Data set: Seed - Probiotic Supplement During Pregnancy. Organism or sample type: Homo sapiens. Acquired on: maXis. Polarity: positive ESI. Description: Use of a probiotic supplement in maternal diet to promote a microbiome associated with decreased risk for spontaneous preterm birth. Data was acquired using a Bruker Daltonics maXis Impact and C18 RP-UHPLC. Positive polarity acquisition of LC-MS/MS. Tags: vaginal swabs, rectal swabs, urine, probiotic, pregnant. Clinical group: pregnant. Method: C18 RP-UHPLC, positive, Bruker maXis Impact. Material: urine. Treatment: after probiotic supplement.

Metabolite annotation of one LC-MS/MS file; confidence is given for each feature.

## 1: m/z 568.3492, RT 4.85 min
high (>50%) | 356.297 [C24H38NO+]
mid (15-50%) | 321.259, 339.271 [C24H35O+], 357.300
low (<15%) | 215.180 [C16H23+], 229.160 [C16H21O+], 340.273, 358.304, 374.304, 511.227
Best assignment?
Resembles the [M+H]+ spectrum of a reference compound (CC(CCC(=O)O)C1CCC2C3CCC4CC(OC5OC(C(=O)O)C(O)C(O)C5O)CCC4(C)C3CC(O)C12C, m/z 569.3320); the precursor differs by +HN -O. Formula C30H49NO9, [M+H]+. Treat the relationship as a lead only.

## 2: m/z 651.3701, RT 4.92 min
high (>50%) | 475.340 [C27H48NaO5+]
mid (15-50%) | 476.345, 651.370
low (<15%) | 337.101, 382.319, 472.306, 473.307, 477.347, 649.367
Identity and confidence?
Likely formula C33H56O11 ([M+Na]+, ion C33H56NaO11+). Likely class: Steroids and steroid derivatives. Confidence 0.92.
Possible structures for C33H56O11 [M+Na]+ (probability): CC(CC(CC(C)(C)O)OC1OC(C(=O)O)C(O)C(O)C1O)C1CCC2C3C(O)CC4CC(O)CCC4(C)C3CC(O)C12C, p=10% | none of these, p=90%

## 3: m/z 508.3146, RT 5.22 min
high (>50%) | 283.243 [C21H31+], 301.254 [C21H33O+]
mid (15-50%) | 141.019 [C6H5O4+]
low (<15%) | 135.119 [C10H15+], 149.133 [C11H17+], 159.118 [C12H15+], 161.134 [C12H17+], 163.150 [C12H19+], 173.134 [C13H17+], 187.150 [C14H19+], 201.164 [C15H21+], 227.182 [C17H23+], 257.229 [C19H29+], 284.247, 302.259, 319.263 [C21H35O2+]
Identity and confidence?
Likely formula C24H42O10 ([M+NH4]+, ion C24H46NO10+). Likely class: Fatty Acyls. Another ion of the same compound would help confirm this. Confidence 0.90.

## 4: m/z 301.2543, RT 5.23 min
high (>50%) | 147.118 [C11H15+], 161.134 [C12H17+], 283.245 [C21H31+ loss of H2O]
mid (15-50%) | 81.070 [C6H9+], 93.070 [C7H9+], 95.086 [C7H11+], 105.070 [C8H9+], 107.087 [C8H11+], 109.102 [C8H13+], 119.086 [C9H11+], 121.102 [C9H13+], 135.118 [C10H15+], 145.102 [C11H13+], 149.132 [C11H17+], 159.118 [C12H15+], 173.134 [C13H17+], 175.150 [C13H19+], 187.150 [C14H19+], 201.165 [C15H21+], 227.181 [C17H23+ loss of C4H10O], 284.249, 301.257 [C21H33O+ (precursor)]
What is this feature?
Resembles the [M+H-H2O]+ spectrum of Androsterone (CC12CCC3C(CCC4CC(O)CCC43C)C1CCC2=O, m/z 273.2213); the precursor differs by +C2H4. Ion formula C21H33O+. The link is tentative. Possibly an in-source product of 3.

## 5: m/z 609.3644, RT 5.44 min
high (>50%) | 255.212 [C19H27+]
mid (15-50%) | 256.217, 273.222 [C19H29O+], 449.255 [C25H37O7+]
low (<15%) | 159.030 [C6H7O5+], 161.135 [C12H17+], 274.223, 397.310 [C27H41O2+], 415.324 [C27H43O3+], 450.257, 591.352 [C33H51O9+ loss of H2O], 609.365 [C33H53O10+ (precursor)]
Which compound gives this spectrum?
Likely formula C33H52O10 ([M+H]+, ion C33H53O10+). Likely class: Steroids and steroid derivatives. Confidence 0.98.
